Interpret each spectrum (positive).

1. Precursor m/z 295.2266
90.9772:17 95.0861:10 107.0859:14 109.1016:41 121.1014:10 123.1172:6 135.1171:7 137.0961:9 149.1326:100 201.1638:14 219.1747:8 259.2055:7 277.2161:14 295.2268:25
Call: Ion formula C18H31O3+; adduct and structure open. Retention 10.1 min.
Peaks: m/z 95.0861 C7H11+; m/z 107.0859 C8H11+; m/z 109.1016 C8H13+; m/z 121.1014 C9H13+; m/z 123.1172 C9H15+; m/z 135.1171 C10H15+; m/z 137.0961 C9H13O+; m/z 149.1326 C11H17+; m/z 201.1638 C15H21+; m/z 219.1747 C15H23O+; m/z 295.2268 C18H31O3+ precursor

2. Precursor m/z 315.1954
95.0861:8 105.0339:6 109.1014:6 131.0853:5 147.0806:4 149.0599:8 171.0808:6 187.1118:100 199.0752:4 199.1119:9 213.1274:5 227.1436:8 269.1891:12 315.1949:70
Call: Formula C20H26O3, ion [M+H]+. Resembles 1,4a-dimethyl-9-oxo-7-propan-2-yl-3,4,10,10a-tetrahydro-2H-phenanthrene-1-carboxylic acid (CC(C)c1ccc2c(c1)C(=O)CC1C(C)(C(=O)O)CCCC21C) but not peak for peak; possibly an isomer. Belongs to Lipids and lipid-like molecules > Prenol lipids. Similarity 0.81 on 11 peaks. Retention 10.1 min.
Peaks: m/z 131.0853 C10H11+; m/z 147.0806 C10H11O+; m/z 171.0808 C12H11O+; m/z 187.1118 C13H15O+; m/z 199.1119 C14H15O+; m/z 213.1274 C15H17O+; m/z 227.1436 C16H19O+; m/z 315.1949 C20H27O3+ precursor

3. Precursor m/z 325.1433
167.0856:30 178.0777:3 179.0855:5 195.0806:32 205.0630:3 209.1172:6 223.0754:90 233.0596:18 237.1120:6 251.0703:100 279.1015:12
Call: Ion formula C20H21O4+; adduct and structure open. Retention 10.2 min.
Peaks: m/z 167.0856 C13H11+; m/z 179.0855 C14H11+; m/z 195.0806 C14H11O+; m/z 209.1172 C12H17O3+; m/z 223.0754 C15H11O2+; m/z 237.1120 C13H17O4+; m/z 251.0703 C16H11O3+; m/z 279.1015 C18H15O3+

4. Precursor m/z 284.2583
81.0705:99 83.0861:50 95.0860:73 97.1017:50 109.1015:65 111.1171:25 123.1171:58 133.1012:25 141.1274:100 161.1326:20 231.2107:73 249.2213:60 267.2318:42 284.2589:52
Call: Ion formula C17H34NO2+; adduct and structure open. Retention 10.3 min.
Peaks: m/z 81.0705 C6H9+; m/z 83.0861 C6H11+; m/z 95.0860 C7H11+; m/z 97.1017 C7H13+; m/z 109.1015 C8H13+; m/z 111.1171 C8H15+; m/z 123.1171 C9H15+; m/z 133.1012 C10H13+; m/z 141.1274 C9H17O+; m/z 231.2107 C17H27+; m/z 249.2213 C17H29O+; m/z 267.2318 C17H31O2+; m/z 284.2589 C17H34NO2+ precursor

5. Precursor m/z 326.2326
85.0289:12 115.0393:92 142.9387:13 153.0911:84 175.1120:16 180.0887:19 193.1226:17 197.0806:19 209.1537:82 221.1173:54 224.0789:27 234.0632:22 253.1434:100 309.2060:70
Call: C18H32NO4+; most likely C18H28O4 as [M+NH4]+. No structure assigned. Retention 10.3 min.
Peaks: m/z 85.0289 C4H5O2+; m/z 115.0393 C5H7O3+; m/z 153.0911 C9H13O2+; m/z 175.1120 C12H15O+; m/z 193.1226 C12H17O2+; m/z 197.0806 C10H13O4+; m/z 209.1537 C13H21O2+; m/z 253.1434 C14H21O4+; m/z 309.2060 C18H29O4+

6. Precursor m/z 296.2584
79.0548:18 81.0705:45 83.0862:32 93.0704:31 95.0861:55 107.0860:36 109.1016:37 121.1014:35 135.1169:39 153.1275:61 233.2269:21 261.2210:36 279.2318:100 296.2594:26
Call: Ion formula C18H34NO2+; adduct and structure open. Retention 10.3 min.
Peaks: m/z 79.0548 C6H7+; m/z 81.0705 C6H9+; m/z 83.0862 C6H11+; m/z 93.0704 C7H9+; m/z 95.0861 C7H11+; m/z 107.0860 C8H11+; m/z 109.1016 C8H13+; m/z 121.1014 C9H13+; m/z 135.1169 C10H15+; m/z 153.1275 C10H17O+; m/z 233.2269 C17H29+; m/z 279.2318 C18H31O2+; m/z 296.2594 C18H34NO2+ precursor

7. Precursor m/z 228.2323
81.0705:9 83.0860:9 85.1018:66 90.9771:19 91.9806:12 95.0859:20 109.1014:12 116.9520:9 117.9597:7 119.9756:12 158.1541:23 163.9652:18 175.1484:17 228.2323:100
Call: C14H30NO+; most likely C14H29NO as [M+H]+. No structure assigned. Retention 10.3 min.
Ranked candidates for C14H29NO [M+H]+: 14% Tetradecanamide, CCCCCCCCCCCCCC(N)=O; 3% N-dodecylacetamide, CCCCCCCCCCCCNC(C)=O; 83% something else
Peaks: m/z 81.0705 C6H9+; m/z 83.0860 C6H11+; m/z 85.1018 C6H13+; m/z 95.0859 C7H11+; m/z 109.1014 C8H13+; m/z 158.1541 C9H20NO+; m/z 228.2323 C14H30NO+ precursor

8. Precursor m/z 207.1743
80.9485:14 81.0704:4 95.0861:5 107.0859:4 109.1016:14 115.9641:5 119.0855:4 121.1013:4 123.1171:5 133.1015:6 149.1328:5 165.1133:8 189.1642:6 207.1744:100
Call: Ion formula C14H23O+; adduct and structure open. Retention 10.3 min.
Peaks: m/z 81.0704 C6H9+; m/z 95.0861 C7H11+; m/z 107.0859 C8H11+; m/z 109.1016 C8H13+; m/z 119.0855 C9H11+; m/z 121.1013 C9H13+; m/z 123.1171 C9H15+; m/z 133.1015 C10H13+; m/z 149.1328 C11H17+; m/z 189.1642 C14H21+; m/z 207.1744 C14H23O+ precursor

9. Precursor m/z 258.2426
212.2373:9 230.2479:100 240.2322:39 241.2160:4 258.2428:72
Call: Ion formula C15H32NO2+; adduct and structure open. Retention 10.4 min.
Peaks: m/z 212.2373 C14H30N+; m/z 230.2479 C14H32NO+; m/z 240.2322 C15H30NO+; m/z 241.2160 C15H29O2+; m/z 258.2428 C15H32NO2+ precursor

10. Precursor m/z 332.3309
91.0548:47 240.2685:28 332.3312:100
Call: Ion formula C23H42N+; adduct and structure open. Class: Benzene and substituted derivatives. Retention 10.4 min.
Peaks: m/z 91.0548 C7H7+; m/z 240.2685 C16H34N+; m/z 332.3312 C23H42N+ precursor

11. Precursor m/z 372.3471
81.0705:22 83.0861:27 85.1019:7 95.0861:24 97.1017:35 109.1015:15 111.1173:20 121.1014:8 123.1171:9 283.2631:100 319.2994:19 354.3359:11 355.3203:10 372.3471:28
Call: Ion formula C22H46NO3+; adduct and structure open. Retention 10.5 min.
Peaks: m/z 81.0705 C6H9+; m/z 83.0861 C6H11+; m/z 85.1019 C6H13+; m/z 95.0861 C7H11+; m/z 97.1017 C7H13+; m/z 109.1015 C8H13+; m/z 111.1173 C8H15+; m/z 121.1014 C9H13+; m/z 123.1171 C9H15+; m/z 283.2631 C18H35O2+; m/z 372.3471 C22H46NO3+ precursor

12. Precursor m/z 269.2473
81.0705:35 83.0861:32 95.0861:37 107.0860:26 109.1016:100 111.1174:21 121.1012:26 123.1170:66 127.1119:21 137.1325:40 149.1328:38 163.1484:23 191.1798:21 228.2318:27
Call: C17H33O2+; most likely C17H32O2 as [M+H]+. No structure assigned. Retention 10.5 min.
Ranked candidates for C17H32O2 [M+H]+: 16% CC(O)CC1C(C)(O)CCC2C(C)(C)CCCC21C; 84% something else
Peaks: m/z 81.0705 C6H9+; m/z 83.0861 C6H11+; m/z 95.0861 C7H11+; m/z 107.0860 C8H11+; m/z 109.1016 C8H13+; m/z 111.1174 C8H15+; m/z 121.1012 C9H13+; m/z 123.1170 C9H15+; m/z 127.1119 C8H15O+; m/z 137.1325 C10H17+; m/z 191.1798 C14H23+

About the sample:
Mass spectrometer: Q Exactive
Run type: blank
Study: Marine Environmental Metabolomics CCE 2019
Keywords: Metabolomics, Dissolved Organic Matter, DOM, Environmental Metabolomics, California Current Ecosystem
